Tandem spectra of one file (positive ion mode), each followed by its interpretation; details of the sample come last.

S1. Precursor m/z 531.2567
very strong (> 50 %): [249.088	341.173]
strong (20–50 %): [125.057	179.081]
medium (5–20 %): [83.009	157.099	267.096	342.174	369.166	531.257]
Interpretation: No annotation. RT 185 s.

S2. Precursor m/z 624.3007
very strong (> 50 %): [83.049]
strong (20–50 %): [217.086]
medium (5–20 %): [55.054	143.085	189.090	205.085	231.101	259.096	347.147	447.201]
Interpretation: Ion C31H46NO12+, likely [M+NH4]+ of C31H42O12; structure open. RT 187 s.
Fragment ions: 447.201 = C24H31O8+ | 347.147 = C19H23O6+ | 259.096 = C15H15O4+ | 231.101 = C14H15O3+ | 217.086 = C13H13O3+ | 205.085 = C12H13O3+ | 189.090 = C12H13O2+ | 143.085 = C11H11+ | 83.049 = C5H7O+ | 55.054 = C4H7+

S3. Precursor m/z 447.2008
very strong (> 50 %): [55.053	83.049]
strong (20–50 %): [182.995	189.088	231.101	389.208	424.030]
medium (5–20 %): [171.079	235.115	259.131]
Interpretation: The ion is C24H31O8+. RT 189 s.
Fragment ions: 259.131 = C16H19O3+ | 231.101 = C14H15O3+ | 171.079 = C12H11O+ | 83.049 = C5H7O+ | 55.053 = C4H7+

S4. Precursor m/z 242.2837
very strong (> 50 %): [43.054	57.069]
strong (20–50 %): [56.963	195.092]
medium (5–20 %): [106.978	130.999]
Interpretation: The ion is C16H36N+. Class: Organonitrogen compounds. RT 191 s.
Fragment ions: 57.069 = C4H9+ | 43.054 = C3H7+

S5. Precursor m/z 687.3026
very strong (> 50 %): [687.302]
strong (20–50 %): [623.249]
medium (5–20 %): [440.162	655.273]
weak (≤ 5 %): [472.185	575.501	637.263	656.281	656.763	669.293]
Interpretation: Ion C37H43N4O9+, likely [M+H]+ of C37H42N4O9; structure open. Class: Tetrapyrroles and derivatives. RT 194 s.
Fragment ions: 687.302 = precursor | 669.293 = C37H41N4O8+ (loss of H2O) | 656.281 = C36H40N4O8+• | 655.273 = C36H39N4O8+ (loss of CH4O) | 637.263 = C36H37N4O7+ (loss of CH6O2) | 623.249 = C35H35N4O7+ (loss of C2H8O2) | 472.185 = C27H26N3O5+

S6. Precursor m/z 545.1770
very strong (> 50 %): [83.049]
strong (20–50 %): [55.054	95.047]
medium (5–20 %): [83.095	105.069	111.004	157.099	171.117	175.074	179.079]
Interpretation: Ion C26H34KO10+, likely [M+K]+ of C26H34O10; structure open. This ion alone may not settle the call. RT 200 s.
Fragment ions: 175.074 = C11H11O2+ | 171.117 = C13H15+ | 105.069 = C8H9+ | 83.049 = C5H7O+ | 55.054 = C4H7+

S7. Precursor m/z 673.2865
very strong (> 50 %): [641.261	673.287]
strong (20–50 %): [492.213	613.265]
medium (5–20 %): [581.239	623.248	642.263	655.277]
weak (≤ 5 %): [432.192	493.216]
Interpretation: Ion C36H41N4O9+, likely [M+H]+ of C36H40N4O9; structure open. Class: Tetrapyrroles and derivatives. RT 201 s.
Fragment ions: 673.287 = precursor | 655.277 = C36H39N4O8+ (loss of H2O) | 641.261 = C35H37N4O8+ (loss of CH4O) | 623.248 = C35H35N4O7+ (loss of CH6O2) | 613.265 = C34H37N4O7+ (loss of C2H4O2) | 581.239 = C33H33N4O6+ (loss of C3H8O3)

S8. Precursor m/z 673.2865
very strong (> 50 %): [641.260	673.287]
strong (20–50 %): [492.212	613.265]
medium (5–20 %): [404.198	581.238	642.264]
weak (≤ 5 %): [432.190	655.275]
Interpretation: Ion C36H41N4O9+, likely [M+H]+ of C36H40N4O9; structure open. Class: Tetrapyrroles and derivatives. RT 202 s.
Fragment ions: 673.287 = precursor | 655.275 = C36H39N4O8+ (loss of H2O) | 641.260 = C35H37N4O8+ (loss of CH4O) | 613.265 = C34H37N4O7+ (loss of C2H4O2) | 581.238 = C33H33N4O6+ (loss of C3H8O3) | 432.190 = C25H26N3O4+

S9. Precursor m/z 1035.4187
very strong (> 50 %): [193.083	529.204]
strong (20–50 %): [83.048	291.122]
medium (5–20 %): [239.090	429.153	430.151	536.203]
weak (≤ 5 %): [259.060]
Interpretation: The ion is C52H68NaO20+. Class: Benzodioxoles. RT 203 s.
Fragment ions: 291.122 = C16H19O5+ | 259.060 = C14H11O5+ | 193.083 = C9H14NaO3+ | 83.048 = C5H7O+

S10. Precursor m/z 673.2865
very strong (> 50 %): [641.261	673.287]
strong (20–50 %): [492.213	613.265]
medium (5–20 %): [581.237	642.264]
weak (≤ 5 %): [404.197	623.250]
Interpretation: Ion C36H41N4O9+, likely [M+H]+ of C36H40N4O9; structure open. Class: Tetrapyrroles and derivatives. RT 204 s.
Fragment ions: 673.287 = precursor | 641.261 = C35H37N4O8+ (loss of CH4O) | 623.250 = C35H35N4O7+ (loss of CH6O2) | 613.265 = C34H37N4O7+ (loss of C2H4O2) | 581.237 = C33H33N4O6+ (loss of C3H8O3)

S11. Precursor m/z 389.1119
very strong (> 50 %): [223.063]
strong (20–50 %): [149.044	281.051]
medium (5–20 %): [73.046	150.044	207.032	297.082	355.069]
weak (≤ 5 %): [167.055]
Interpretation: No annotation. RT 211 s.

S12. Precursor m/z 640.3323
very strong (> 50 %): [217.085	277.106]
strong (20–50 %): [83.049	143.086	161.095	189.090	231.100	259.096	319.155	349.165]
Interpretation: Ion C32H50NO12+, likely [M+NH4]+ of C32H46O12; structure open. Class: Carboxylic acids and derivatives. RT 217 s.
Structure candidates for C32H46O12 [M+NH4]+, most likely first: thapsigargicin, CC=C(C)C(=O)OC1C(C)=C2C(C1OC(=O)CCCCC)C(C)(OC(C)=O)CC(OC(=O)CCC)C1(O)C2OC(=O)C1(C)O 43% | CC=C(C)C(=O)OC1C(C)=C2C(C1OC(=O)CCCC)C(C)(OC(C)=O)CC(OC(=O)C(C)CC)C1(O)C2OC(=O)C1(C)O 7% | other 50%
Fragment ions: 349.165 = C19H25O6+ | 319.155 = C18H23O5+ | 277.106 = C15H17O5+ | 259.096 = C15H15O4+ | 231.100 = C14H15O3+ | 217.085 = C13H13O3+ | 189.090 = C12H13O2+ | 161.095 = C11H13O+ | 143.086 = C11H11+ | 83.049 = C5H7O+

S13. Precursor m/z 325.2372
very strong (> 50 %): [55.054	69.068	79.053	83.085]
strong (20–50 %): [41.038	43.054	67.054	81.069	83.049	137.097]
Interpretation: The ion is C19H33O4+. RT 227 s.
Fragment ions: 83.085 = C6H11+ | 83.049 = C5H7O+ | 81.069 = C6H9+ | 69.068 = C5H9+ | 67.054 = C5H7+ | 55.054 = C4H7+ | 43.054 = C3H7+ | 41.038 = C3H5+

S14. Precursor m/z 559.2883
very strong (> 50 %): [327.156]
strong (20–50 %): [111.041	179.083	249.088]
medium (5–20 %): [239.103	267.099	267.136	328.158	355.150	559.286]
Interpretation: Unassigned. RT 233 s.

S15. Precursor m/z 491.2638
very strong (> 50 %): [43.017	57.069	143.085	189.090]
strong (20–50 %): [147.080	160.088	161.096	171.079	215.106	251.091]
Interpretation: The ion is C27H39O8+. RT 253 s.
Fragment ions: 251.091 = C13H15O5+ | 215.106 = C14H15O2+ | 189.090 = C12H13O2+ | 171.079 = C12H11O+ | 161.096 = C11H13O+ | 160.088 = C11H12O+• | 147.080 = C10H11O+ | 143.085 = C11H11+ | 57.069 = C4H9+ | 43.017 = C2H3O+

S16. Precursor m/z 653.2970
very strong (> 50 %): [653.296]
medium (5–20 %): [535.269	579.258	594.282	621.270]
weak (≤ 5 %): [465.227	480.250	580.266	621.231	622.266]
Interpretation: Ion C37H41N4O7+, likely [M+H]+ of C37H40N4O7; structure open. RT 260 s.
Structure candidates for C37H40N4O7 [M+H]+, most likely first: C=Cc1c(C)c2cc3nc(c4c5nc(cc6[nH]c(cc1[nH]2)c(C)c6CC)C(C)=C5C(=O)OC4(OC)C(=O)OC)C(CCC(=O)OC)C3C 15% | C=Cc1c2[nH]c(c1C)C=C1N=C(C(=C(O)C(=O)OC)C3=NC(=CC4=NC(=C2)C(C)=C4CC)C(C)=C3C(=O)OC)C(CCC(=O)OC)C1C 15% | CCC1=C(C=O)c2cc3[nH]c(cc4nc(c5c6[nH]c(cc1n2)c(C)c6C(=O)C5(OC)C(=O)OC)C(CCC(=O)OC)C4C)c(C)c3CC (in silico) 3% | other 67%
Fragment ions: 653.296 = precursor | 621.270 = C36H37N4O6+ (loss of CH4O) | 580.266 = C36H38NO6+ (loss of CH3N3O) | 579.258 = C34H35N4O5+ (loss of C3H6O2)

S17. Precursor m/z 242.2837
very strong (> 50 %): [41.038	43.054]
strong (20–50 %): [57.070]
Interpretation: The ion is C16H36N+. RT 288 s.
Fragment ions: 57.070 = C4H9+ | 43.054 = C3H7+ | 41.038 = C3H5+

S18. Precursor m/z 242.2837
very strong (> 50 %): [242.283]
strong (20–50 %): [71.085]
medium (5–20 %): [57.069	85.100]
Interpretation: The ion is C16H36N+. Class: Organonitrogen compounds. RT 291 s.
Fragment ions: 242.283 = precursor | 85.100 = C6H13+ | 71.085 = C5H11+ | 57.069 = C4H9+

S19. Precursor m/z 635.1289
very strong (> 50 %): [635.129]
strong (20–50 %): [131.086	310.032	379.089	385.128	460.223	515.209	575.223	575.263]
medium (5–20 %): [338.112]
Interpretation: No annotation. RT 294 s.

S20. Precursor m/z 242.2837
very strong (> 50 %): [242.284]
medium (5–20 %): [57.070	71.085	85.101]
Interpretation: The ion is C16H36N+. Class: Organonitrogen compounds. RT 296 s.
Fragment ions: 242.284 = precursor | 85.101 = C6H13+ | 71.085 = C5H11+ | 57.070 = C4H9+

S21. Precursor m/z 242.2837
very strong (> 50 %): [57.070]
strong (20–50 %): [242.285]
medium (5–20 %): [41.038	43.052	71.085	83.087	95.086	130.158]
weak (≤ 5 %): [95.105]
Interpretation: The ion is C16H36N+. Class: Organonitrogen compounds. RT 296 s.
Fragment ions: 242.285 = precursor | 130.158 = C8H20N+ | 71.085 = C5H11+ | 57.070 = C4H9+ | 41.038 = C3H5+

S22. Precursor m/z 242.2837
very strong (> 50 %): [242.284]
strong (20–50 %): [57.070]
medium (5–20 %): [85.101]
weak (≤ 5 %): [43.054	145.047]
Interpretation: The ion is C16H36N+. Class: Organonitrogen compounds. RT 300 s.
Fragment ions: 242.284 = precursor | 85.101 = C6H13+ | 57.070 = C4H9+ | 43.054 = C3H7+

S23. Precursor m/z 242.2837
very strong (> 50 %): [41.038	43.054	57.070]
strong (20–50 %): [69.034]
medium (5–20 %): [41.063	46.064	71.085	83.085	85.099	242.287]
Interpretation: The ion is C16H36N+. Class: Organonitrogen compounds. RT 300 s.
Fragment ions: 83.085 = C6H11+ | 71.085 = C5H11+ | 57.070 = C4H9+ | 46.064 = C2H8N+ | 43.054 = C3H7+ | 41.038 = C3H5+

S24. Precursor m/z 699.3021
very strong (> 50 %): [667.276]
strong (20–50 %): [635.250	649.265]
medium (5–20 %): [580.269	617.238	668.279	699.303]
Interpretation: Ion C38H43N4O9+, likely [M+H]+ of C38H42N4O9; structure open. Class: Tetrapyrroles and derivatives. RT 306 s.
Structure candidates for C38H42N4O9 [M+H]+, most likely first: COC(=O)CCC1=C(CC(=O)OC)c2cc3[nH]c(cc4nc(cc5[nH]c(cc1n2)c(CCC(=O)OC)c5CC(=O)OC)C(C)(C)C4=O)c(C)c3C 10% | COC(=O)CCC1=C(CC(=O)OC)c2cc3[nH]c(cc4nc(cc5[nH]c(cc1n2)c(CCC(=O)OC)c5CC(=O)OC)C(=O)C4(C)C)c(C)c3C 8% | CCc1c(C)c2cc3[nH]c(cc4nc(c(C(C(=O)OC)C(=O)OC)c5nc(cc1[nH]2)C(C)=C5C(=O)OC)C(CCC(=O)OC)C4C)c(C)c3C=O (in silico) 4% | other 78%
Fragment ions: 699.303 = precursor | 667.276 = C37H39N4O8+ (loss of CH4O) | 649.265 = C37H37N4O7+ (loss of CH6O2) | 635.250 = C36H35N4O7+ (loss of C2H8O2) | 617.238 = C36H33N4O6+ (loss of C2H10O3) | 580.269 = C36H38NO6+

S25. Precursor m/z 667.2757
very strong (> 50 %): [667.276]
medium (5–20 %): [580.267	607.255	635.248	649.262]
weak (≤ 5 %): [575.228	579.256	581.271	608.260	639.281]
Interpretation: Ion C37H39N4O8+, likely [M+H]+ of C37H38N4O8; structure open. Class: Tetrapyrroles and derivatives. RT 306 s.
Fragment ions: 667.276 = precursor | 649.262 = C37H37N4O7+ (loss of H2O) | 639.281 = C36H39N4O7+ (loss of CO) | 635.248 = C36H35N4O7+ (loss of CH4O) | 607.255 = C35H35N4O6+ (loss of C2H4O2) | 575.228 = C34H31N4O5+ (loss of C3H8O3)

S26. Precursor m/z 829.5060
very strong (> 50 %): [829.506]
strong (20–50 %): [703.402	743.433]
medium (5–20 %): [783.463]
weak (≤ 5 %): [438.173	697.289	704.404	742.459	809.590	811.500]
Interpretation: Not annotated. RT 311 s.

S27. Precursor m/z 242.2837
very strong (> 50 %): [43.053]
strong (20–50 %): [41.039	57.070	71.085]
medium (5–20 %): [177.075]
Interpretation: The ion is C16H36N+. Class: Organonitrogen compounds. RT 314 s.
Fragment ions: 71.085 = C5H11+ | 57.070 = C4H9+ | 43.053 = C3H7+ | 41.039 = C3H5+

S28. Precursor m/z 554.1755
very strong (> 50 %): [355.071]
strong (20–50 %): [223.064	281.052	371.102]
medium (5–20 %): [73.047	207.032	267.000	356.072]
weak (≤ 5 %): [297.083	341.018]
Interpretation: Not annotated. RT 316 s.

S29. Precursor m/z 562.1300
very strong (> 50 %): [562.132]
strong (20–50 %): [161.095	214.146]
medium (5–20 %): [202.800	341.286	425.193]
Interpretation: Not annotated. RT 318 s.

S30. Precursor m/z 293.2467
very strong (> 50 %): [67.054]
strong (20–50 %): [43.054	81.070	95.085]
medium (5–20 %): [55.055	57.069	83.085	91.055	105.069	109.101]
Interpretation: The ion is C19H33O2+. Class: Fatty Acyls. RT 332 s.
Fragment ions: 109.101 = C8H13+ | 105.069 = C8H9+ | 95.085 = C7H11+ | 91.055 = C7H7+ | 83.085 = C6H11+ | 81.070 = C6H9+ | 67.054 = C5H7+ | 57.069 = C4H9+ | 55.055 = C4H7+ | 43.054 = C3H7+

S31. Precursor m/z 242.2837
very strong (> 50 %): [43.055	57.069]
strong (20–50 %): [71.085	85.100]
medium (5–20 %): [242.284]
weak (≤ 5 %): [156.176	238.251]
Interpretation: The ion is C16H36N+. Class: Organonitrogen compounds. RT 334 s.
Fragment ions: 242.284 = precursor | 85.100 = C6H13+ | 71.085 = C5H11+ | 57.069 = C4H9+ | 43.055 = C3H7+

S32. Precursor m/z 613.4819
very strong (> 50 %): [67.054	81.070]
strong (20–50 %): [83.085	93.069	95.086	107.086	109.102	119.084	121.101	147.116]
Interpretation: The ion is C39H65O5+. Class: Glycerolipids. RT 337 s.
Fragment ions: 147.116 = C11H15+ | 121.101 = C9H13+ | 119.084 = C9H11+ | 109.102 = C8H13+ | 107.086 = C8H11+ | 95.086 = C7H11+ | 93.069 = C7H9+ | 83.085 = C6H11+ | 81.070 = C6H9+ | 67.054 = C5H7+

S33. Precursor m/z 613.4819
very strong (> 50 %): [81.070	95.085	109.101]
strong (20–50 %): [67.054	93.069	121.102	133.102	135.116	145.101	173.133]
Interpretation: The ion is C39H65O5+. RT 339 s.
Fragment ions: 173.133 = C13H17+ | 145.101 = C11H13+ | 135.116 = C10H15+ | 133.102 = C10H13+ | 121.102 = C9H13+ | 109.101 = C8H13+ | 95.085 = C7H11+ | 93.069 = C7H9+ | 81.070 = C6H9+ | 67.054 = C5H7+

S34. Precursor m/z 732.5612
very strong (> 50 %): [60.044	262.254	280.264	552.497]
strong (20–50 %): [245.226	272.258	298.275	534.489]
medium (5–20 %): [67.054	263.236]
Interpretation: Ion C40H78NO10+, likely [M+H]+ of C40H77NO10; structure open. Class: Sphingolipids. RT 342 s.
Fragment ions: 552.497 = C34H66NO4+ | 534.489 = C34H64NO3+ | 298.275 = C18H36NO2+ | 280.264 = C18H34NO+ | 272.258 = C16H34NO2+ | 263.236 = C18H31O+ | 262.254 = C18H32N+ | 245.226 = C18H29+ | 67.054 = C5H7+ | 60.044 = C2H6NO+

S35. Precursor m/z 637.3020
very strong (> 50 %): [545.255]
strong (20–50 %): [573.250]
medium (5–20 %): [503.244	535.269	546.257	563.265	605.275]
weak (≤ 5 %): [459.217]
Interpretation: Ion C37H41N4O6+, likely [M+H]+ of C37H40N4O6; structure open. Class: Tetrapyrroles and derivatives. RT 354 s.
Structure candidates for C37H40N4O6 [M+H]+, most likely first: C=Cc1c(C)c2cc3nc(c(CC(=O)OC)c4nc(cc5[nH]c(cc1[nH]2)c(C)c5CC)C(C)=C4C(=O)OC)C(=CCC(=O)OC)C3C 26% | C=Cc1c(C)c2cc3nc(c(CCC(=O)OC)c4nc(cc5[nH]c(cc1[nH]2)c(C)c5CC)C(C)=C4C(=O)OC)C(CCC(=O)O)=C3C 3% | other 71%
Fragment ions: 605.275 = C36H37N4O5+ (loss of CH4O) | 573.250 = C35H33N4O4+ (loss of C2H8O2) | 563.265 = C34H35N4O4+ (loss of C3H6O2) | 545.255 = C34H33N4O3+ (loss of C3H8O3) | 535.269 = C33H35N4O3+

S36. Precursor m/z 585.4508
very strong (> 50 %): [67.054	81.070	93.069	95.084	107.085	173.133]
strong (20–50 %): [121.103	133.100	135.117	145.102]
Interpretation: Ion formula probably C37H61O5+. RT 363 s.
Fragment ions: 173.133 = C13H17+ | 145.102 = C11H13+ | 135.117 = C10H15+ | 133.100 = C10H13+ | 107.085 = C8H11+ | 95.084 = C7H11+ | 93.069 = C7H9+ | 81.070 = C6H9+ | 67.054 = C5H7+

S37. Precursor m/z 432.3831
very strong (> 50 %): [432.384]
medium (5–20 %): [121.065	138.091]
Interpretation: C28H49NO2, [M+H]+, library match (level 2). SMILES CCCCCCCCCCCCCCCCCCCC(=O)NCCc1ccc(O)cc1 Branching and double-bond position are not determined by this spectrum. RT 366 s.
Fragment ions: 432.384 = precursor | 138.091 = C8H12NO+ | 121.065 = C8H9O+

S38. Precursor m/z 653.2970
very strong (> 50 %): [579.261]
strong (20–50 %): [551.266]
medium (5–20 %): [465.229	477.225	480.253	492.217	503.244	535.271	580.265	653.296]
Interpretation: Ion C37H41N4O7+, likely [M+H]+ of C37H40N4O7; structure open. Class: Tetrapyrroles and derivatives. RT 367 s.
Structure candidates for C37H40N4O7 [M+H]+, most likely first: C=Cc1c(C)c2cc3nc(c4c5nc(cc6[nH]c(cc1[nH]2)c(C)c6CC)C(C)=C5C(=O)OC4(OC)C(=O)OC)C(CCC(=O)OC)C3C 25% | C=Cc1c2[nH]c(c1C)C=C1N=C(C(=C(O)C(=O)OC)C3=NC(=CC4=NC(=C2)C(C)=C4CC)C(C)=C3C(=O)OC)C(CCC(=O)OC)C1C 24% | CCC1=C(C=O)c2cc3[nH]c(cc4nc(c5c6[nH]c(cc1n2)c(C)c6C(=O)C5(OC)C(=O)OC)C(CCC(=O)OC)C4C)c(C)c3CC (in silico) 3% | other 48%
Fragment ions: 653.296 = precursor | 579.261 = C34H35N4O5+ (loss of C3H6O2) | 551.266 = C33H35N4O4+ | 492.217 = C32H30NO4+ | 480.253 = C32H34NO3+

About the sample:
Source: Thapsia garganica
Preparation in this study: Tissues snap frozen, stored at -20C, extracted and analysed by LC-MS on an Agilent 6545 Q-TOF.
Dataset: Thapsia Chemical Defense
Tags: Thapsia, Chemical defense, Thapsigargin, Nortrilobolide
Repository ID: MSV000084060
